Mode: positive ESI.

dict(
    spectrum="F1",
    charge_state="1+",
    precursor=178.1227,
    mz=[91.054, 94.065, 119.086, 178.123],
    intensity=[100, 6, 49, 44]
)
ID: The ion is C11H16NO+. Confidence 0.97. RT = 6.7 min.
Peak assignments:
- m/z 178.123 C11H16NO+ (precursor)
- m/z 119.086 C9H11+ (C2H5NO lost)
- m/z 94.065 C6H8N+ (C5H8O lost)
- m/z 91.054 C7H7+ (C4H9NO lost)

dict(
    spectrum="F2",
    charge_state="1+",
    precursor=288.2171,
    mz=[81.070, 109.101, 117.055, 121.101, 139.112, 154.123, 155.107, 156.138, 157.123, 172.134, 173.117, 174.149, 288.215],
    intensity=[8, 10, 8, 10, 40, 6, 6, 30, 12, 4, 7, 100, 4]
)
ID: The ion is C15H30NO4+. Confidence 0.99. RT = 6.4 min.
Peak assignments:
- m/z 288.215 C15H30NO4+ (precursor)
- m/z 174.149 C9H20NO2+ (C6H10O2 lost)
- m/z 173.117 C9H17O3+ (C6H13NO lost)
- m/z 172.134 C9H18NO2+ (C6H12O2 lost)
- m/z 157.123 C9H17O2+ (C6H13NO2 lost)
- m/z 156.138 C9H18NO+ (C6H12O3 lost)
- m/z 155.107 C9H15O2+ (C6H15NO2 lost)
- m/z 154.123 C9H16NO+ (C6H14O3 lost)
- m/z 139.112 C9H15O+ (C6H15NO3 lost)
- m/z 121.101 C9H13+ (C6H17NO4 lost)
- m/z 117.055 C5H9O3+ (C10H21NO lost)
- m/z 109.101 C8H13+ (C7H17NO4 lost)
- m/z 81.070 C6H9+

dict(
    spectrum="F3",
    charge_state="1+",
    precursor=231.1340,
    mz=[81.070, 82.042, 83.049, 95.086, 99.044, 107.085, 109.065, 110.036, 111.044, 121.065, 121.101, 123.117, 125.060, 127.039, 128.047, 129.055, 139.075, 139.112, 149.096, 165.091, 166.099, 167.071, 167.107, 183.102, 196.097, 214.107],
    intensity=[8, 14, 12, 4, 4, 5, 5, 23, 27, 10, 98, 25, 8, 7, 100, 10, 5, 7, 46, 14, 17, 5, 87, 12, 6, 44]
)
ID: Ion C10H19N2O4+, likely [M+NH4]+ of C10H15NO4; structure open. Confidence 0.95. RT = 6.5 min.
Peak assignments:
- m/z 214.107 C10H16NO4+ (NH3 lost)
- m/z 196.097 C10H14NO3+ (H2O + NH3 lost)
- m/z 167.071 C9H11O3+ (CH8N2O lost)
- m/z 139.112 C9H15O+ (CH4N2O3 lost)
- m/z 139.075 C8H11O2+ (C2H8N2O2 lost)
- m/z 129.055 C6H9O3+ (C4H10N2O lost)
- m/z 127.039 C6H7O3+ (C4H12N2O lost)
- m/z 125.060 C7H9O2+ (C3H10N2O2 lost)
- m/z 123.117 C9H15+ (CH4N2O4 lost)
- m/z 121.101 C9H13+ (CH6N2O4 lost)
- m/z 121.065 C8H9O+ (C2H10N2O3 lost)
- m/z 111.044 C6H7O2+ (C4H12N2O2 lost)
- m/z 110.036 C6H6O2+•
- m/z 109.065 C7H9O+ (C3H10N2O3 lost)
- m/z 107.085 C8H11+ (C2H8N2O4 lost)
- m/z 99.044 C5H7O2+ (C5H12N2O2 lost)
- m/z 95.086 C7H11+ (C3H8N2O4 lost)
- m/z 83.049 C5H7O+ (C5H12N2O3 lost)
- m/z 81.070 C6H9+ (C4H10N2O4 lost)

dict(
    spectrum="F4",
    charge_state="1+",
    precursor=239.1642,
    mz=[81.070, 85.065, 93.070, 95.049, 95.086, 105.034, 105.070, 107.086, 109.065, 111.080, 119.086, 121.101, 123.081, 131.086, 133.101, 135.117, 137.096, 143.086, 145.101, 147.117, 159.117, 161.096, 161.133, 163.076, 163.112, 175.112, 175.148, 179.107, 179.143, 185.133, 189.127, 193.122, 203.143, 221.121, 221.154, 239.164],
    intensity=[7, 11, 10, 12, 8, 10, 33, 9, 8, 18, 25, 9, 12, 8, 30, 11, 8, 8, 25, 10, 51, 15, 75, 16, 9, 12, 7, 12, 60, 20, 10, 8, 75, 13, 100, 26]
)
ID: Ion C14H23O3+, likely [M+H]+ of C14H22O3; structure open. Confidence 0.73. RT = 6.5 min.
Peak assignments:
- m/z 239.164 C14H23O3+ (precursor)
- m/z 221.154 C14H21O2+ (H2O lost)
- m/z 203.143 C14H19O+ (2 H2O lost)
- m/z 193.122 C12H17O2+ (C2H6O lost)
- m/z 189.127 C13H17O+ (CH6O2 lost)
- m/z 185.133 C14H17+ (3 H2O lost)
- m/z 179.143 C12H19O+ (C2H4O2 lost)
- m/z 179.107 C11H15O2+ (C3H8O lost)
- m/z 175.148 C13H19+ (CH2O2 + H2O lost)
- m/z 175.112 C12H15O+ (C2H8O2 lost)
- m/z 163.112 C11H15O+ (C3H8O2 lost)
- m/z 161.133 C12H17+ (C2H6O3 lost)
- m/z 161.096 C11H13O+ (C3H10O2 lost)
- m/z 159.117 C12H15+ (C2H8O3 lost)
- m/z 147.117 C11H15+ (C3H8O3 lost)
- m/z 145.101 C11H13+ (C3H10O3 lost)
- m/z 143.086 C11H11+ (C3H12O3 lost)
- m/z 137.096 C9H13O+ (C5H10O2 lost)
- m/z 135.117 C10H15+ (C4H8O3 lost)
- m/z 133.101 C10H13+ (C4H10O3 lost)
- m/z 131.086 C10H11+ (C4H12O3 lost)
- m/z 123.081 C8H11O+ (C6H12O2 lost)
- m/z 121.101 C9H13+ (C5H10O3 lost)
- m/z 119.086 C9H11+ (C5H12O3 lost)
- m/z 111.080 C7H11O+ (C7H12O2 lost)
- m/z 109.065 C7H9O+ (C7H14O2 lost)
- m/z 107.086 C8H11+ (C6H12O3 lost)
- m/z 105.070 C8H9+ (C6H14O3 lost)
- m/z 105.034 C7H5O+ (C7H18O2 lost)
- m/z 95.086 C7H11+ (C7H12O3 lost)
- m/z 95.049 C6H7O+ (C8H16O2 lost)
- m/z 93.070 C7H9+ (C7H14O3 lost)
- m/z 85.065 C5H9O+ (C9H14O2 lost)
- m/z 81.070 C6H9+ (C8H14O3 lost)

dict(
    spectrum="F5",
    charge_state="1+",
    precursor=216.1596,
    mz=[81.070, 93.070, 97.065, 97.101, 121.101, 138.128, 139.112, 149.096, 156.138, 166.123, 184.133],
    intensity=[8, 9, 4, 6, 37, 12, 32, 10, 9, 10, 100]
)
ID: Ion C11H22NO3+, likely [M+H]+ of C11H21NO3; structure open. Class: Fatty Acyls. Confidence 1.00. RT = 6.6 min.
Peak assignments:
- m/z 184.133 C10H18NO2+ (CH4O lost)
- m/z 166.123 C10H16NO+ (CH6O2 lost)
- m/z 156.138 C9H18NO+ (C2H4O2 lost)
- m/z 149.096 C10H13O+ (CH9NO2 lost)
- m/z 139.112 C9H15O+ (C2H7NO2 lost)
- m/z 138.128 C9H16N+ (C2H6O3 lost)
- m/z 121.101 C9H13+ (C2H9NO3 lost)
- m/z 97.101 C7H13+ (C4H9NO3 lost)
- m/z 97.065 C6H9O+ (C5H13NO2 lost)
- m/z 93.070 C7H9+ (C4H13NO3 lost)
- m/z 81.070 C6H9+ (C5H13NO3 lost)

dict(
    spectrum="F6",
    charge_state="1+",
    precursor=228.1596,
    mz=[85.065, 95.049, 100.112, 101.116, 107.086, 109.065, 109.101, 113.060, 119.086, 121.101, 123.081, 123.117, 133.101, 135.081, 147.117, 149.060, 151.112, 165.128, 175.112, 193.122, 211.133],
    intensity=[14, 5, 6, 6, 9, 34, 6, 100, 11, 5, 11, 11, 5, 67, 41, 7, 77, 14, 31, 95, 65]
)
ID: The ion is C12H22NO3+. Confidence 1.00. RT = 6.5 min.
Peak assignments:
- m/z 211.133 C12H19O3+ (NH3 lost)
- m/z 193.122 C12H17O2+ (H2O + NH3 lost)
- m/z 175.112 C12H15O+ (2 H2O + NH3 lost)
- m/z 165.128 C11H17O+ (CH5NO2 lost)
- m/z 151.112 C10H15O+ (C2H7NO2 lost)
- m/z 147.117 C11H15+ (CH7NO3 lost)
- m/z 135.081 C9H11O+ (C3H11NO2 lost)
- m/z 133.101 C10H13+ (C2H9NO3 lost)
- m/z 123.117 C9H15+ (C3H7NO3 lost)
- m/z 123.081 C8H11O+ (C4H11NO2 lost)
- m/z 121.101 C9H13+ (C3H9NO3 lost)
- m/z 119.086 C9H11+ (C3H11NO3 lost)
- m/z 113.060 C6H9O2+ (C6H13NO lost)
- m/z 109.101 C8H13+ (C4H9NO3 lost)
- m/z 109.065 C7H9O+ (C5H13NO2 lost)
- m/z 107.086 C8H11+ (C4H11NO3 lost)
- m/z 95.049 C6H7O+ (C6H15NO2 lost)
- m/z 85.065 C5H9O+ (C7H13NO2 lost)

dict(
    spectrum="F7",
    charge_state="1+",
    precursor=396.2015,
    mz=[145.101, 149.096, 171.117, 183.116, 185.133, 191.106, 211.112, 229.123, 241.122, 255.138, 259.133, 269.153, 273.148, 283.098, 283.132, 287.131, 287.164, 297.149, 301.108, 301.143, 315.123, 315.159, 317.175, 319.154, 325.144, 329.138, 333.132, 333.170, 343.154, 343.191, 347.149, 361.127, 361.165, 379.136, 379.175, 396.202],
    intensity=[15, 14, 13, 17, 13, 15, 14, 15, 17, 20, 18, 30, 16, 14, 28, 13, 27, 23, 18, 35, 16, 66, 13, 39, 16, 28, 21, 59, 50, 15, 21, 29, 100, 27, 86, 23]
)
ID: Ion C20H30NO7+, likely [M+NH4]+ of C20H26O7; structure open. Confidence 0.96. RT = 6.6 min.
Peak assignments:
- m/z 396.202 C20H30NO7+ (precursor)
- m/z 379.175 C20H27O7+ (NH3 lost)
- m/z 361.165 C20H25O6+ (H2O + NH3 lost)
- m/z 347.149 C19H23O6+ (CH7NO lost)
- m/z 343.154 C20H23O5+ (2 H2O + NH3 lost)
- m/z 333.170 C19H25O5+ (CH5NO2 lost)
- m/z 329.138 C19H21O5+ (CH9NO2 lost)
- m/z 325.144 C20H21O4+ (H9NO3 lost)
- m/z 319.154 C18H23O5+ (C2H7NO2 lost)
- m/z 317.175 C19H25O4+ (CH5NO3 lost)
- m/z 315.159 C19H23O4+ (CH7NO3 lost)
- m/z 315.123 C18H19O5+ (C2H11NO2 lost)
- m/z 301.143 C18H21O4+ (C2H9NO3 lost)
- m/z 301.108 C17H17O5+ (C3H13NO2 lost)
- m/z 297.149 C19H21O3+ (CH9NO4 lost)
- m/z 287.164 C18H23O3+ (C2H7NO4 lost)
- m/z 283.132 C18H19O3+ (C2H11NO4 lost)
- m/z 273.148 C17H21O3+ (C3H9NO4 lost)
- m/z 269.153 C18H21O2+ (C2H9NO5 lost)
- m/z 259.133 C16H19O3+ (C4H11NO4 lost)
- m/z 255.138 C17H19O2+ (C3H11NO5 lost)
- m/z 229.123 C15H17O2+ (C5H13NO5 lost)
- m/z 211.112 C15H15O+ (C5H15NO6 lost)
- m/z 191.106 C12H15O2+
- m/z 185.133 C14H17+
- m/z 171.117 C13H15+
- m/z 149.096 C10H13O+
- m/z 145.101 C11H13+

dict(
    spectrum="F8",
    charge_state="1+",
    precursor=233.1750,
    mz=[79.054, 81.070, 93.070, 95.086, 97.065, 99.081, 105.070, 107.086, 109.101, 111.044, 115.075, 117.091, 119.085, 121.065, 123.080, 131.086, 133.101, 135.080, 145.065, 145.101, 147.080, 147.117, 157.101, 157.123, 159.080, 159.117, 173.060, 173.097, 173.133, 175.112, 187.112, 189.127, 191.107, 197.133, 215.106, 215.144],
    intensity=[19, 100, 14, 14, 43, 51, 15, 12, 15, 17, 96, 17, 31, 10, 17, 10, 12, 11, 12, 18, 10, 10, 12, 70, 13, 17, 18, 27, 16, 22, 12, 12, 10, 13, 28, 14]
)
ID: The ion is C12H25O4+. Confidence 0.99. RT = 6.4 min.
Peak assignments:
- m/z 157.123 C9H17O2+ (C3H8O2 lost)
- m/z 147.117 C11H15+ (CH10O4 lost)
- m/z 145.101 C11H13+ (CH12O4 lost)
- m/z 135.080 C9H11O+ (C3H14O3 lost)
- m/z 133.101 C10H13+ (C2H12O4 lost)
- m/z 131.086 C10H11+ (C2H14O4 lost)
- m/z 123.080 C8H11O+ (C4H14O3 lost)
- m/z 121.065 C8H9O+ (C4H16O3 lost)
- m/z 119.085 C9H11+ (C3H14O4 lost)
- m/z 117.091 C6H13O2+ (C6H12O2 lost)
- m/z 115.075 C6H11O2+ (C6H14O2 lost)
- m/z 111.044 C6H7O2+ (C6H18O2 lost)
- m/z 109.101 C8H13+ (C4H12O4 lost)
- m/z 107.086 C8H11+ (C4H14O4 lost)
- m/z 105.070 C8H9+ (C4H16O4 lost)
- m/z 99.081 C6H11O+ (C6H14O3 lost)
- m/z 97.065 C6H9O+ (C6H16O3 lost)
- m/z 95.086 C7H11+ (C5H14O4 lost)
- m/z 93.070 C7H9+ (C5H16O4 lost)
- m/z 81.070 C6H9+ (C6H16O4 lost)
- m/z 79.054 C6H7+ (C6H18O4 lost)

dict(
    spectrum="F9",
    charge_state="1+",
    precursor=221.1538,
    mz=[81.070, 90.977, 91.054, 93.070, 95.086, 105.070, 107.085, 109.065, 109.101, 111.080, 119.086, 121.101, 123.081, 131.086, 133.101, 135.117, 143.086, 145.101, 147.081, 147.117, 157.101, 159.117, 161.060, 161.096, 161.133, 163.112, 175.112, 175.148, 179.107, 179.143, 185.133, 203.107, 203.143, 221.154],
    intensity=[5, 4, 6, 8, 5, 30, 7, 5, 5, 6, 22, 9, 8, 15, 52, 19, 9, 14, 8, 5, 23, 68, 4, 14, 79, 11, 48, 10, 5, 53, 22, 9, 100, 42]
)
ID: The ion is C14H21O2+. Confidence 0.99. RT = 6.4 min.
Peak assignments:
- m/z 221.154 C14H21O2+ (precursor)
- m/z 203.143 C14H19O+ (H2O lost)
- m/z 185.133 C14H17+ (2 H2O lost)
- m/z 179.143 C12H19O+ (C2H2O lost)
- m/z 179.107 C11H15O2+ (C3H6 lost)
- m/z 175.148 C13H19+ (CH2O2 lost)
- m/z 175.112 C12H15O+ (C2H6O lost)
- m/z 163.112 C11H15O+ (C3H6O lost)
- m/z 161.133 C12H17+ (C2H4O2 lost)
- m/z 161.096 C11H13O+ (C3H8O lost)
- m/z 159.117 C12H15+ (C2H6O2 lost)
- m/z 157.101 C12H13+ (C2H8O2 lost)
- m/z 147.117 C11H15+ (C3H6O2 lost)
- m/z 147.081 C10H11O+ (C4H10O lost)
- m/z 145.101 C11H13+ (C3H8O2 lost)
- m/z 143.086 C11H11+ (C3H10O2 lost)
- m/z 135.117 C10H15+ (C4H6O2 lost)
- m/z 133.101 C10H13+ (C4H8O2 lost)
- m/z 131.086 C10H11+ (C4H10O2 lost)
- m/z 123.081 C8H11O+ (C6H10O lost)
- m/z 121.101 C9H13+ (C5H8O2 lost)
- m/z 119.086 C9H11+ (C5H10O2 lost)
- m/z 111.080 C7H11O+ (C7H10O lost)
- m/z 109.101 C8H13+ (C6H8O2 lost)
- m/z 109.065 C7H9O+ (C7H12O lost)
- m/z 107.085 C8H11+ (C6H10O2 lost)
- m/z 105.070 C8H9+ (C6H12O2 lost)
- m/z 95.086 C7H11+ (C7H10O2 lost)
- m/z 93.070 C7H9+ (C7H12O2 lost)
- m/z 91.054 C7H7+ (C7H14O2 lost)
- m/z 81.070 C6H9+ (C8H12O2 lost)

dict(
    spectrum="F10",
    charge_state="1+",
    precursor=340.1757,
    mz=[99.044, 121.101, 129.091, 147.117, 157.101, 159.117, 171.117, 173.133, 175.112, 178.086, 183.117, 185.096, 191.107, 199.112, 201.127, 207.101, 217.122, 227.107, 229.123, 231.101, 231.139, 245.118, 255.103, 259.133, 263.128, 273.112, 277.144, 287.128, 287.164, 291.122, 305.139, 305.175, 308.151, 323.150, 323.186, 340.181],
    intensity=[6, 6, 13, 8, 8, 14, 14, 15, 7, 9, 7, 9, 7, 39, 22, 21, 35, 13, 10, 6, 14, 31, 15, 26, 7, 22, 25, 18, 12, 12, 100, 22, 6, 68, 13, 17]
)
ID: Ion C17H26NO6+, likely [M+NH4]+ of C17H22O6; structure open. Confidence 0.98. RT = 6.4 min.
Peak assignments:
- m/z 323.150 C17H23O6+ (NH3 lost)
- m/z 305.139 C17H21O5+ (H2O + NH3 lost)
- m/z 291.122 C16H19O5+ (CH7NO lost)
- m/z 287.128 C17H19O4+ (2 H2O + NH3 lost)
- m/z 277.144 C16H21O4+ (CH5NO2 lost)
- m/z 273.112 C16H17O4+ (CH9NO2 lost)
- m/z 263.128 C15H19O4+ (C2H7NO2 lost)
- m/z 259.133 C16H19O3+ (CH7NO3 lost)
- m/z 255.103 C16H15O3+ (CH11NO3 lost)
- m/z 245.118 C15H17O3+ (C2H9NO3 lost)
- m/z 231.139 C15H19O2+ (C2H7NO4 lost)
- m/z 231.101 C14H15O3+ (C3H11NO3 lost)
- m/z 229.123 C15H17O2+ (C2H9NO4 lost)
- m/z 227.107 C15H15O2+ (C2H11NO4 lost)
- m/z 217.122 C14H17O2+ (C3H9NO4 lost)
- m/z 207.101 C12H15O3+ (C5H11NO3 lost)
- m/z 201.127 C14H17O+ (C3H9NO5 lost)
- m/z 199.112 C14H15O+ (C3H11NO5 lost)
- m/z 191.107 C12H15O2+ (C5H11NO4 lost)
- m/z 185.096 C13H13O+ (C4H13NO5 lost)
- m/z 183.117 C14H15+ (C3H11NO6 lost)
- m/z 178.086 C10H12NO2+ (C7H14O4 lost)
- m/z 175.112 C12H15O+ (C5H11NO5 lost)
- m/z 173.133 C13H17+ (C4H9NO6 lost)
- m/z 171.117 C13H15+ (C4H11NO6 lost)
- m/z 159.117 C12H15+ (C5H11NO6 lost)
- m/z 157.101 C12H13+ (C5H13NO6 lost)
- m/z 147.117 C11H15+ (C6H11NO6 lost)
- m/z 129.091 C7H13O2+
- m/z 121.101 C9H13+
- m/z 99.044 C5H7O2+

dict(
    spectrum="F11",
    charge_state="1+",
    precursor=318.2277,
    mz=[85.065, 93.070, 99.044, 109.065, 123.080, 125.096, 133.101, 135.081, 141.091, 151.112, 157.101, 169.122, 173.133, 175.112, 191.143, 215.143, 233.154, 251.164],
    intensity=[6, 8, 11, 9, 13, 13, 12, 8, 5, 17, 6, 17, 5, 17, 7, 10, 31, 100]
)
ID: Ion C16H32NO5+, likely [M+NH4]+ of C16H28O5; structure open. Confidence 0.91. RT = 6.4 min.
Peak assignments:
- m/z 251.164 C15H23O3+ (CH9NO2 lost)
- m/z 233.154 C15H21O2+ (CH11NO3 lost)
- m/z 215.143 C15H19O+ (CH13NO4 lost)
- m/z 191.143 C13H19O+ (C3H13NO4 lost)
- m/z 173.133 C13H17+ (C3H15NO5 lost)
- m/z 169.122 C10H17O2+ (C6H15NO3 lost)
- m/z 157.101 C12H13+ (C4H19NO5 lost)
- m/z 151.112 C10H15O+ (C6H17NO4 lost)
- m/z 141.091 C8H13O2+ (C8H19NO3 lost)
- m/z 135.081 C9H11O+ (C7H21NO4 lost)
- m/z 133.101 C10H13+ (C6H19NO5 lost)
- m/z 125.096 C8H13O+ (C8H19NO4 lost)
- m/z 123.080 C8H11O+ (C8H21NO4 lost)
- m/z 109.065 C7H9O+
- m/z 99.044 C5H7O2+
- m/z 93.070 C7H9+
- m/z 85.065 C5H9O+

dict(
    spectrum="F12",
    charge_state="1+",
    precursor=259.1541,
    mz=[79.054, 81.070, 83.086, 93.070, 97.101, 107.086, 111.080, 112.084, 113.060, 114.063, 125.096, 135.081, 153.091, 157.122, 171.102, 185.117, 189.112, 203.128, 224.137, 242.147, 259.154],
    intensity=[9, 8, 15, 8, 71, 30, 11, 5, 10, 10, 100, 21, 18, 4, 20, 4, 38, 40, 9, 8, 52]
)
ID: The ion is C13H23O5+. Confidence 1.00. RT = 6.5 min.
Peak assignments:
- m/z 259.154 C13H23O5+ (precursor)
- m/z 203.128 C10H19O4+ (C3H4O lost)
- m/z 189.112 C9H17O4+ (C4H6O lost)
- m/z 185.117 C10H17O3+ (C3H6O2 lost)
- m/z 171.102 C9H15O3+ (C4H8O2 lost)
- m/z 157.122 C9H17O2+ (C4H6O3 lost)
- m/z 153.091 C9H13O2+ (C4H10O3 lost)
- m/z 135.081 C9H11O+ (C4H12O4 lost)
- m/z 125.096 C8H13O+ (C5H10O4 lost)
- m/z 113.060 C6H9O2+ (C7H14O3 lost)
- m/z 111.080 C7H11O+ (C6H12O4 lost)
- m/z 107.086 C8H11+ (C5H12O5 lost)
- m/z 97.101 C7H13+ (C6H10O5 lost)
- m/z 93.070 C7H9+ (C6H14O5 lost)
- m/z 83.086 C6H11+ (C7H12O5 lost)
- m/z 81.070 C6H9+ (C7H14O5 lost)
- m/z 79.054 C6H7+ (C7H16O5 lost)

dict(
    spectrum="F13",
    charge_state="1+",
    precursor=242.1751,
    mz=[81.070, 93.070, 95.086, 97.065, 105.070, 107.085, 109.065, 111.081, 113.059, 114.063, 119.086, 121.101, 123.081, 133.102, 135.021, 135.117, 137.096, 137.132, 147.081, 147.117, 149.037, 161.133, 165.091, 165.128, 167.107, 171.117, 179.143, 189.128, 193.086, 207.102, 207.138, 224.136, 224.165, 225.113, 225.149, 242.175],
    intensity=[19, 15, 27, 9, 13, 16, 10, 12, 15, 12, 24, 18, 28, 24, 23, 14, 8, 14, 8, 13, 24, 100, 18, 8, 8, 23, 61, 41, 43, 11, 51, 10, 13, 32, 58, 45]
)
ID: The ion is C13H24NO3+. Confidence 0.99. RT = 6.5 min.
Peak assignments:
- m/z 242.175 C13H24NO3+ (precursor)
- m/z 225.149 C13H21O3+ (NH3 lost)
- m/z 224.165 C13H22NO2+ (H2O lost)
- m/z 207.138 C13H19O2+ (H2O + NH3 lost)
- m/z 189.128 C13H17O+ (2 H2O + NH3 lost)
- m/z 179.143 C12H19O+ (CH5NO2 lost)
- m/z 171.117 C13H15+ (H9NO3 lost)
- m/z 167.107 C10H15O2+ (C3H9NO lost)
- m/z 165.128 C11H17O+ (C2H7NO2 lost)
- m/z 165.091 C10H13O2+ (C3H11NO lost)
- m/z 161.133 C12H17+ (CH7NO3 lost)
- m/z 147.117 C11H15+ (C2H9NO3 lost)
- m/z 147.081 C10H11O+ (C3H13NO2 lost)
- m/z 137.132 C10H17+ (C3H7NO3 lost)
- m/z 137.096 C9H13O+ (C4H11NO2 lost)
- m/z 135.117 C10H15+ (C3H9NO3 lost)
- m/z 133.102 C10H13+ (C3H11NO3 lost)
- m/z 123.081 C8H11O+ (C5H13NO2 lost)
- m/z 121.101 C9H13+ (C4H11NO3 lost)
- m/z 119.086 C9H11+ (C4H13NO3 lost)
- m/z 113.059 C6H9O2+ (C7H15NO lost)
- m/z 111.081 C7H11O+ (C6H13NO2 lost)
- m/z 109.065 C7H9O+ (C6H15NO2 lost)
- m/z 107.085 C8H11+ (C5H13NO3 lost)
- m/z 105.070 C8H9+ (C5H15NO3 lost)
- m/z 97.065 C6H9O+ (C7H15NO2 lost)
- m/z 95.086 C7H11+ (C6H13NO3 lost)
- m/z 93.070 C7H9+ (C6H15NO3 lost)
- m/z 81.070 C6H9+ (C7H15NO3 lost)

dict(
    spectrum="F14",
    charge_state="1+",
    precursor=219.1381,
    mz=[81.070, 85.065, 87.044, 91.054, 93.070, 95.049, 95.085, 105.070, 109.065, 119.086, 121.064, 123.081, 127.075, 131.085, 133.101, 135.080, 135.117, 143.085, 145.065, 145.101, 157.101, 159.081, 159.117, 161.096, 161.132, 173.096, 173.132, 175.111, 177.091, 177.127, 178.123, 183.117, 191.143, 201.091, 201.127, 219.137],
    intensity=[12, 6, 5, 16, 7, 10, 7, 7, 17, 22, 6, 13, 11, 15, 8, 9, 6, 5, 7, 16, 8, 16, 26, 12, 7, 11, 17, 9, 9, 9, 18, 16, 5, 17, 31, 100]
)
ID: The ion is C14H19O2+. Confidence 0.99. RT = 6.7 min.
Peak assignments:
- m/z 219.137 C14H19O2+ (precursor)
- m/z 201.127 C14H17O+ (H2O lost)
- m/z 191.143 C13H19O+ (CO lost)
- m/z 183.117 C14H15+ (2 H2O lost)
- m/z 177.127 C12H17O+ (C2H2O lost)
- m/z 177.091 C11H13O2+ (C3H6 lost)
- m/z 175.111 C12H15O+ (C2H4O lost)
- m/z 173.132 C13H17+ (CH2O2 lost)
- m/z 173.096 C12H13O+ (C2H6O lost)
- m/z 161.132 C12H17+ (C2H2O2 lost)
- m/z 161.096 C11H13O+ (C3H6O lost)
- m/z 159.117 C12H15+ (C2H4O2 lost)
- m/z 159.081 C11H11O+ (C3H8O lost)
- m/z 157.101 C12H13+ (C2H6O2 lost)
- m/z 145.101 C11H13+ (C3H6O2 lost)
- m/z 145.065 C10H9O+ (C4H10O lost)
- m/z 143.085 C11H11+ (C3H8O2 lost)
- m/z 135.117 C10H15+ (C4H4O2 lost)
- m/z 135.080 C9H11O+ (C5H8O lost)
- m/z 133.101 C10H13+ (C4H6O2 lost)
- m/z 131.085 C10H11+ (C4H8O2 lost)
- m/z 127.075 C7H11O2+ (C7H8 lost)
- m/z 123.081 C8H11O+ (C6H8O lost)
- m/z 121.064 C8H9O+ (C6H10O lost)
- m/z 119.086 C9H11+ (C5H8O2 lost)
- m/z 109.065 C7H9O+ (C7H10O lost)
- m/z 105.070 C8H9+ (C6H10O2 lost)
- m/z 95.085 C7H11+ (C7H8O2 lost)
- m/z 95.049 C6H7O+ (C8H12O lost)
- m/z 93.070 C7H9+ (C7H10O2 lost)
- m/z 91.054 C7H7+ (C7H12O2 lost)
- m/z 87.044 C4H7O2+ (C10H12 lost)
- m/z 85.065 C5H9O+ (C9H10O lost)
- m/z 81.070 C6H9+ (C8H10O2 lost)

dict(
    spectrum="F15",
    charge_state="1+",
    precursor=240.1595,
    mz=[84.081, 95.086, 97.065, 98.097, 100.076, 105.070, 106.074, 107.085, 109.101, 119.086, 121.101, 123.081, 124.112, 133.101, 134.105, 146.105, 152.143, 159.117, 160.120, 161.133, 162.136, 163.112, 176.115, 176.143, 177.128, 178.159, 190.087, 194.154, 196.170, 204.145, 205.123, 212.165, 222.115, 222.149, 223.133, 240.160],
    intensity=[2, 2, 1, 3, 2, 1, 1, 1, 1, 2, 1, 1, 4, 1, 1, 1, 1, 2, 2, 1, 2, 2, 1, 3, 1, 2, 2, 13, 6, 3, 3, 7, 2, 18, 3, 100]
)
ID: The ion is C13H22NO3+. Confidence 1.00. RT = 6.4 min.
Peak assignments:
- m/z 240.160 C13H22NO3+ (precursor)
- m/z 223.133 C13H19O3+ (NH3 lost)
- m/z 222.149 C13H20NO2+ (H2O lost)
- m/z 212.165 C12H22NO2+ (CO lost)
- m/z 205.123 C13H17O2+ (H2O + NH3 lost)
- m/z 196.170 C12H22NO+ (CO2 lost)
- m/z 194.154 C12H20NO+ (CH2O2 lost)
- m/z 178.159 C12H20N+ (CH2O3 lost)
- m/z 177.128 C12H17O+ (CH5NO2 lost)
- m/z 176.143 C12H18N+ (CH2O2 + H2O lost)
- m/z 163.112 C11H15O+ (C2H7NO2 lost)
- m/z 161.133 C12H17+ (CH5NO3 lost)
- m/z 159.117 C12H15+ (CH7NO3 lost)
- m/z 152.143 C10H18N+ (C3H4O3 lost)
- m/z 133.101 C10H13+ (C3H9NO3 lost)
- m/z 124.112 C8H14N+ (C5H8O3 lost)
- m/z 123.081 C8H11O+ (C5H11NO2 lost)
- m/z 121.101 C9H13+ (C4H9NO3 lost)
- m/z 119.086 C9H11+ (C4H11NO3 lost)
- m/z 109.101 C8H13+ (C5H9NO3 lost)
- m/z 107.085 C8H11+ (C5H11NO3 lost)
- m/z 105.070 C8H9+ (C5H13NO3 lost)
- m/z 100.076 C5H10NO+ (C8H12O2 lost)
- m/z 98.097 C6H12N+ (C7H10O3 lost)
- m/z 97.065 C6H9O+ (C7H13NO2 lost)
- m/z 95.086 C7H11+ (C6H11NO3 lost)
- m/z 84.081 C5H10N+ (C8H12O3 lost)

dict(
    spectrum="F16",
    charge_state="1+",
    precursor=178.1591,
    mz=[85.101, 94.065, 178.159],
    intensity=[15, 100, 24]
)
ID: Ion C12H20N+, likely [M+H]+ of C12H19N; structure open. Class: Organonitrogen compounds. Confidence 0.98. RT = 6.4 min.
Peak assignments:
- m/z 178.159 C12H20N+ (precursor)
- m/z 94.065 C6H8N+ (C6H12 lost)
- m/z 85.101 C6H13+ (C6H7N lost)

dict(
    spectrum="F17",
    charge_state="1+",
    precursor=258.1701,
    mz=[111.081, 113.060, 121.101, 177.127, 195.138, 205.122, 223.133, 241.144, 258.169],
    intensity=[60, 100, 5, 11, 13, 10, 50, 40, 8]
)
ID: The ion is C13H24NO4+. Class: Lactones. Confidence 1.00. RT = 6.5 min.
Peak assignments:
- m/z 258.169 C13H24NO4+ (precursor)
- m/z 241.144 C13H21O4+ (NH3 lost)
- m/z 223.133 C13H19O3+ (H2O + NH3 lost)
- m/z 205.122 C13H17O2+ (2 H2O + NH3 lost)
- m/z 195.138 C12H19O2+ (CH5NO2 lost)
- m/z 177.127 C12H17O+ (CH7NO3 lost)
- m/z 121.101 C9H13+ (C4H11NO4 lost)
- m/z 113.060 C6H9O2+ (C7H15NO2 lost)
- m/z 111.081 C7H11O+ (C6H13NO3 lost)

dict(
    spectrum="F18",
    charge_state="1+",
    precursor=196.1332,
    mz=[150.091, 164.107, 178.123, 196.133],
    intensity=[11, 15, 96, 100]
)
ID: The ion is C11H18NO2+. Confidence 1.00. RT = 6.3 min.
Peak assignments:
- m/z 196.133 C11H18NO2+ (precursor)
- m/z 178.123 C11H16NO+ (H2O lost)
- m/z 164.107 C10H14NO+ (CH4O lost)
- m/z 150.091 C9H12NO+ (C2H6O lost)

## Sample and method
Source given for the study: environmental samples
Acquired on: Q Exactive
Study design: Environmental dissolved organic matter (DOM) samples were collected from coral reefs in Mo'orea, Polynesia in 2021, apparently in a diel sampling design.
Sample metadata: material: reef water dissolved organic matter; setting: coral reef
Data set: Moorea2021 Diel PearlJam Recharge
